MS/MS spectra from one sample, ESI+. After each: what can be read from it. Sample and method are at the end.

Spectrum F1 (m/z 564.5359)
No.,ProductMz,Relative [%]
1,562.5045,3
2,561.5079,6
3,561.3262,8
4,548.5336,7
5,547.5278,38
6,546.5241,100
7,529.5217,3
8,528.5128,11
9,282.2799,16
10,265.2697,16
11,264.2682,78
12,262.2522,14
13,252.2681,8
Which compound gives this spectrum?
ceramide; Cer 18:1;O2/18:1; C36H69NO3; [M+H]+. Double-bond positions are not determined. Retention 10.0 min.
Peak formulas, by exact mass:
m/z 546.5241 C36H68NO2+ (H2O lost)
m/z 528.5128 C36H66NO+ (2 H2O lost)
m/z 264.2682 C18H34N+
m/z 262.2522 C18H32N+
m/z 252.2681 C17H34N+

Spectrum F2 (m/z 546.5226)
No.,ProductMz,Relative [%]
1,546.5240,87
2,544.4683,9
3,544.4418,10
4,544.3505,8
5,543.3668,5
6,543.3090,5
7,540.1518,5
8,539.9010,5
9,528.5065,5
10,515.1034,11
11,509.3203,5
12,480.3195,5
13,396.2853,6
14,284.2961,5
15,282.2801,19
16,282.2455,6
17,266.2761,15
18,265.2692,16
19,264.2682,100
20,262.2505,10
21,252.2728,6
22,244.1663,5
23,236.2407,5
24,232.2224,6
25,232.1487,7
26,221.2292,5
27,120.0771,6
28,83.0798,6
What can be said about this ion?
Ion formula C36H68NO2+; adduct and structure open. Likely class: Sphingolipids. Confidence 0.99. Retention 10.0 min.
Peak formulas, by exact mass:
m/z 546.5240 C36H68NO2+ (precursor)
m/z 528.5065 C36H66NO+ (H2O lost)
m/z 264.2682 C18H34N+
m/z 262.2505 C18H32N+

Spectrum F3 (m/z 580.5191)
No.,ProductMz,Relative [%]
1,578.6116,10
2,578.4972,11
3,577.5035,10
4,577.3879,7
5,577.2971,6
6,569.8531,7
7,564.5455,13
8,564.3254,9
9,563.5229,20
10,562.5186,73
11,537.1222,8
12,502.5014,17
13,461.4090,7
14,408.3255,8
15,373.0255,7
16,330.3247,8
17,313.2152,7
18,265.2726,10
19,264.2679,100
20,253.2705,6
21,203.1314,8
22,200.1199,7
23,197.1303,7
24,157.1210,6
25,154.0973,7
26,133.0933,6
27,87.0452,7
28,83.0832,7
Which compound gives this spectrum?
Unknown. Retention 10.1 min.

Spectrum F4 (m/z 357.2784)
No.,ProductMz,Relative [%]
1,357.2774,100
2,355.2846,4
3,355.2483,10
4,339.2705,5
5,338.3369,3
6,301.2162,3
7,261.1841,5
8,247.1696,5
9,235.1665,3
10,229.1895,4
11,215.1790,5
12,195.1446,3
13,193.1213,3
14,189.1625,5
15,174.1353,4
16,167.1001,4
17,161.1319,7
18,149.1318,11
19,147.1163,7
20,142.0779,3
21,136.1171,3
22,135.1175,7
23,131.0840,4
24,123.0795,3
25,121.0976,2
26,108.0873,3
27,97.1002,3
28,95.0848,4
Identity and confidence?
Ion formula C24H37O2+; adduct and structure open. Likely class: Steroids and steroid derivatives. Confidence 1.00. Retention 10.2 min.
Peak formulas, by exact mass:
m/z 357.2774 C24H37O2+ (precursor)
m/z 301.2162 C20H29O2+ (C4H8 lost)
m/z 261.1841 C17H25O2+ (C7H12 lost)
m/z 247.1696 C16H23O2+
m/z 235.1665 C15H23O2+
m/z 215.1790 C16H23+
m/z 193.1213 C12H17O2+
m/z 189.1625 C14H21+
m/z 161.1319 C12H17+
m/z 149.1318 C11H17+
m/z 147.1163 C11H15+
m/z 131.0840 C10H11+
m/z 123.0795 C8H11O+
m/z 97.1002 C7H13+
m/z 95.0848 C7H11+

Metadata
Organism: Homo sapiens
Acquired on: maXis
Study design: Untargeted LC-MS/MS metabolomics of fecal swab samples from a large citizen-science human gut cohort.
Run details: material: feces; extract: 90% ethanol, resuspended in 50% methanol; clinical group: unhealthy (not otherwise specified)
Title: AmericanGut3K dataset
Keywords: Fecal
